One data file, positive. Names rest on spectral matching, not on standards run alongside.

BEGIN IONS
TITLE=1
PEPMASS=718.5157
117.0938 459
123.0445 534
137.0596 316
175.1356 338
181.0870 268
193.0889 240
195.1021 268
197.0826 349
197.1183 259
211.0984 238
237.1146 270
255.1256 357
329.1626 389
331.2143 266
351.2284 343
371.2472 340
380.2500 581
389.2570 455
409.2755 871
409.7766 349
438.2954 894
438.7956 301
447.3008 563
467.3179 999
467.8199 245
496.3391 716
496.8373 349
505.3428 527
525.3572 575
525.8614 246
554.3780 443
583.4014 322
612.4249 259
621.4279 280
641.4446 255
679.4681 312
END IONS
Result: No confident match or formula. Elutes at 11.3 min.

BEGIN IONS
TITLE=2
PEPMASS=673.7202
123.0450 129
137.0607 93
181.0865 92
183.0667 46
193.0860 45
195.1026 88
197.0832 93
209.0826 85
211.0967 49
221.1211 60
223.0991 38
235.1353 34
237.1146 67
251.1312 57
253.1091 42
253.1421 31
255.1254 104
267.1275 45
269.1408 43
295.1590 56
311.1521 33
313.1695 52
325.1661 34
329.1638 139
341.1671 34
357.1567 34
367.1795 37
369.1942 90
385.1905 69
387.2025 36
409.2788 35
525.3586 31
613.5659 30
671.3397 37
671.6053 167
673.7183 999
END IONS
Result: No confident match or formula. Elutes at 11.1 min.

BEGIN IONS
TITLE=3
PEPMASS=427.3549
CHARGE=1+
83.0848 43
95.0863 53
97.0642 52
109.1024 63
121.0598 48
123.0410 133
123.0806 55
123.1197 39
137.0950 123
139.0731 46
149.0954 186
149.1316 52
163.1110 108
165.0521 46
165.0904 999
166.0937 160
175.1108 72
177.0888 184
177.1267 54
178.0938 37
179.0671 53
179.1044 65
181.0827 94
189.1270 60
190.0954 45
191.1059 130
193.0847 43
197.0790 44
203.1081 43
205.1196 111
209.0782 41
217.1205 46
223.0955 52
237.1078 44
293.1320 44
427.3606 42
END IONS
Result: The ion is C29H47O2+. Elutes at 8.2 min.
Ranked candidates for C29H46O2 [M+H]+: CC(C)=CCCC(C)=CCCC(C)CCCC1(C)CCc2c(C)c(O)c(C)c(C)c2O1 (0.48) | none of these (0.52)
Peaks: 83.0848 = C6H11+ | 95.0863 = C7H11+ | 97.0642 = C6H9O+ | 109.1024 = C8H13+ | 123.0806 = C8H11O+ | 137.0950 = C9H13O+ | 149.0954 = C10H13O+ | 149.1316 = C11H17+ | 163.1110 = C11H15O+ | 165.0904 = C10H13O2+ | 175.1108 = C12H15O+ | 177.1267 = C12H17O+ | 189.1270 = C13H17O+ | 191.1059 = C12H15O2+ | 203.1081 = C13H15O2+ | 217.1205 = C14H17O2+ | 427.3606 = C29H47O2+ (precursor)

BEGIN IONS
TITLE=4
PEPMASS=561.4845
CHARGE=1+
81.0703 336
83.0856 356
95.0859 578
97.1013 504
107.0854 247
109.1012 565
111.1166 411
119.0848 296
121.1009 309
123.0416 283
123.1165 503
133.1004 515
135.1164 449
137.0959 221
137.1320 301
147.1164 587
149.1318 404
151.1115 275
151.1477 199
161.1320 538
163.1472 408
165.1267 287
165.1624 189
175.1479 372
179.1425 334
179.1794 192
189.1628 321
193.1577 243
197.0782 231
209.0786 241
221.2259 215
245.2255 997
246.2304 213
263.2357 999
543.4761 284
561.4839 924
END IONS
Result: The ion is C36H65O4+. Elutes at 8.0 min.
Peaks: 81.0703 = C6H9+ | 83.0856 = C6H11+ | 95.0859 = C7H11+ | 97.1013 = C7H13+ | 107.0854 = C8H11+ | 109.1012 = C8H13+ | 111.1166 = C8H15+ | 119.0848 = C9H11+ | 121.1009 = C9H13+ | 123.1165 = C9H15+ | 133.1004 = C10H13+ | 135.1164 = C10H15+ | 137.0959 = C9H13O+ | 137.1320 = C10H17+ | 147.1164 = C11H15+ | 149.1318 = C11H17+ | 151.1115 = C10H15O+ | 151.1477 = C11H19+ | 161.1320 = C12H17+ | 163.1472 = C12H19+ | 165.1267 = C11H17O+ | 165.1624 = C12H21+ | 175.1479 = C13H19+ | 179.1425 = C12H19O+ | 179.1794 = C13H23+ | 189.1628 = C14H21+ | 193.1577 = C13H21O+ | 221.2259 = C16H29+ | 245.2255 = C18H29+ | 263.2357 = C18H31O+ | 543.4761 = C36H63O3+ (H2O lost) | 561.4839 = C36H65O4+ (precursor)

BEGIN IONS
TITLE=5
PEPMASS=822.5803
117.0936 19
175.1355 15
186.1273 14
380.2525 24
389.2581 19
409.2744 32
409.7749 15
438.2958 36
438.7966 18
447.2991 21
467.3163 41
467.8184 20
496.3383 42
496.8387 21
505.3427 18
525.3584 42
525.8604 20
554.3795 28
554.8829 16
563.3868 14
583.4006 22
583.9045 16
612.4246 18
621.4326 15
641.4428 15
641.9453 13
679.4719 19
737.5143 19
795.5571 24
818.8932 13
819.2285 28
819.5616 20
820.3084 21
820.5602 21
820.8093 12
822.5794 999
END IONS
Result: Unknown. Elutes at 10.4 min.

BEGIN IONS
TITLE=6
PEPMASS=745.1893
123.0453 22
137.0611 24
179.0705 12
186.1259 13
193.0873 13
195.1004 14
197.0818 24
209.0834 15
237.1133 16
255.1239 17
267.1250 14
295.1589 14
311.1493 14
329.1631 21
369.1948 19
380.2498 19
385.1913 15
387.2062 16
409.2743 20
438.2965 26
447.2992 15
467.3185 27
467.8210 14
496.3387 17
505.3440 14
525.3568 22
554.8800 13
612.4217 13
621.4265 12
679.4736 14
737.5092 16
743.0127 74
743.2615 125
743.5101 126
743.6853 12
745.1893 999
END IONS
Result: Not annotated. Elutes at 11.4 min.

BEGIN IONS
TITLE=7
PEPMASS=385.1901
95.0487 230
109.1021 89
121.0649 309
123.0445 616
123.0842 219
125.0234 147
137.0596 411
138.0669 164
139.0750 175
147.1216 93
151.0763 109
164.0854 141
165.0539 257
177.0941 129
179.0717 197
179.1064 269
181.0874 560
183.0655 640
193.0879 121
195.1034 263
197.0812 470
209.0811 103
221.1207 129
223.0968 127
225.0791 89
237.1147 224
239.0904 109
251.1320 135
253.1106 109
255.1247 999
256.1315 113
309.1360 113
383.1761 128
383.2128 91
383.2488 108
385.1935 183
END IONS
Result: Not annotated. Elutes at 10.5 min.

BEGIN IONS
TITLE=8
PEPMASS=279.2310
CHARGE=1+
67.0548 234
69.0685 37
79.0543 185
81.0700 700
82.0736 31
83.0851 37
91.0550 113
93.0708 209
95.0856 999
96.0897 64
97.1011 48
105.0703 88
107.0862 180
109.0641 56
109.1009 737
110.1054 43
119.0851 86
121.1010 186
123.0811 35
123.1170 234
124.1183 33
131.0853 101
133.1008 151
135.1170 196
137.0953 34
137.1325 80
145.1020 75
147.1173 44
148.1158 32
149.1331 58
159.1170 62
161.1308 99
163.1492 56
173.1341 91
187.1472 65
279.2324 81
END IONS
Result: [M+H]+ of FA 18:3, C18H30O2; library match, given at the level the spectrum supports. Elutes at 7.6 min.
Peaks: 67.0548 = C5H7+ | 69.0685 = C5H9+ | 79.0543 = C6H7+ | 81.0700 = C6H9+ | 83.0851 = C6H11+ | 91.0550 = C7H7+ | 93.0708 = C7H9+ | 95.0856 = C7H11+ | 97.1011 = C7H13+ | 105.0703 = C8H9+ | 107.0862 = C8H11+ | 109.0641 = C7H9O+ | 109.1009 = C8H13+ | 119.0851 = C9H11+ | 121.1010 = C9H13+ | 123.0811 = C8H11O+ | 123.1170 = C9H15+ | 131.0853 = C10H11+ | 133.1008 = C10H13+ | 135.1170 = C10H15+ | 137.0953 = C9H13O+ | 137.1325 = C10H17+ | 145.1020 = C11H13+ | 147.1173 = C11H15+ | 149.1331 = C11H17+ | 163.1492 = C12H19+ | 279.2324 = C18H31O2+ (precursor)

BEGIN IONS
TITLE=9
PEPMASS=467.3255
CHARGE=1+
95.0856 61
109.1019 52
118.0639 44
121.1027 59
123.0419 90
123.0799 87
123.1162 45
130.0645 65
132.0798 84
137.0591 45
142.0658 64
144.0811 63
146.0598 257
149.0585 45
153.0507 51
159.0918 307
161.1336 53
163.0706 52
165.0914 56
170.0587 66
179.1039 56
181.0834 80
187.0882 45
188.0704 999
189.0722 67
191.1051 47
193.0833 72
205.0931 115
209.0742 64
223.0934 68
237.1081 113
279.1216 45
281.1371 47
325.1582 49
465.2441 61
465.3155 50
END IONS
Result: C29H42N2O3, [M+H]+: FA 18:2 amide of tryptophan or an isomer (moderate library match). The chain is known only by its carbons and double bonds. Elutes at 7.8 min.
Peaks: 95.0856 = C7H11+ | 118.0639 = C8H8N+ | 130.0645 = C9H8N+ | 132.0798 = C9H10N+ | 142.0658 = C10H8N+ | 144.0811 = C10H10N+ | 146.0598 = C9H8NO+ | 159.0918 = C10H11N2+ | 170.0587 = C11H8NO+ | 187.0882 = C11H11N2O+ | 188.0704 = C11H10NO2+

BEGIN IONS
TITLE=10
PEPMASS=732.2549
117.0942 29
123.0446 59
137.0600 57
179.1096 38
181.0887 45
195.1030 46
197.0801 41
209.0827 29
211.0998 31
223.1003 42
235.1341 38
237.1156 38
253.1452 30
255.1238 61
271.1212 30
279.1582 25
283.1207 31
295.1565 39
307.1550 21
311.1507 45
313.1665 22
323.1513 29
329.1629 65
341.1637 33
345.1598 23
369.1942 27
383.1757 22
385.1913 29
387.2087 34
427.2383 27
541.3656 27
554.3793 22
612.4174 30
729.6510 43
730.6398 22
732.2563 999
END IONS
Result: No confident match or formula. Elutes at 11.3 min.

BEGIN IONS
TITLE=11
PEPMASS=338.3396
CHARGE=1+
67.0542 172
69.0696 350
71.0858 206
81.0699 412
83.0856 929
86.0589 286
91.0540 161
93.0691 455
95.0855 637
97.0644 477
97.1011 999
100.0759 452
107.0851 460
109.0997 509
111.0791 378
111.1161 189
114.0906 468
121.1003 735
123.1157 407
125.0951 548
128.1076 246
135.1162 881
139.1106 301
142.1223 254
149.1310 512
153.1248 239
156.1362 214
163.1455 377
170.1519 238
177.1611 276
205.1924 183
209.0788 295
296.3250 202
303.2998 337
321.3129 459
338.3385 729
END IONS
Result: Ion formula probably C22H44NO+. Elutes at 9.2 min.
Peaks: 67.0542 = C5H7+ | 69.0696 = C5H9+ | 71.0858 = C5H11+ | 81.0699 = C6H9+ | 83.0856 = C6H11+ | 86.0589 = C4H8NO+ | 91.0540 = C7H7+ | 93.0691 = C7H9+ | 95.0855 = C7H11+ | 97.0644 = C6H9O+ | 97.1011 = C7H13+ | 100.0759 = C5H10NO+ | 107.0851 = C8H11+ | 111.0791 = C7H11O+ | 111.1161 = C8H15+ | 114.0906 = C6H12NO+ | 121.1003 = C9H13+ | 123.1157 = C9H15+ | 125.0951 = C8H13O+ | 128.1076 = C7H14NO+ | 135.1162 = C10H15+ | 139.1106 = C9H15O+ | 142.1223 = C8H16NO+ | 149.1310 = C11H17+ | 321.3129 = C22H41O+ (NH3 lost) | 338.3385 = C22H44NO+ (precursor)

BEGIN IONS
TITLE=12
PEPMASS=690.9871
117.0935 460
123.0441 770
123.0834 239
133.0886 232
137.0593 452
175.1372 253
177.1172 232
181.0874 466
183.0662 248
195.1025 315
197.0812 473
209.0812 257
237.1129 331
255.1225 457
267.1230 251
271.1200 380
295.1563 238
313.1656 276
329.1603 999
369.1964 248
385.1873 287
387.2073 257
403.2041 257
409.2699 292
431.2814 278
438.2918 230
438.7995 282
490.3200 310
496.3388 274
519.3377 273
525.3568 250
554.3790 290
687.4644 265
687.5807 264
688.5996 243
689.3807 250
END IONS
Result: Unassigned. Elutes at 10.3 min.

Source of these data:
Source: Mus musculus
Mass spectrometer: maXis
Preparation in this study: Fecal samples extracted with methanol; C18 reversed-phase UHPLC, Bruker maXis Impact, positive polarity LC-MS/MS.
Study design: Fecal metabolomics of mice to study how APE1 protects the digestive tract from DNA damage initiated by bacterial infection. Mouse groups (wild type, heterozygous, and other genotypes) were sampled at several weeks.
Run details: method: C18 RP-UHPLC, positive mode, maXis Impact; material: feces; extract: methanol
Study: SEED Mouse Fecal
Accession: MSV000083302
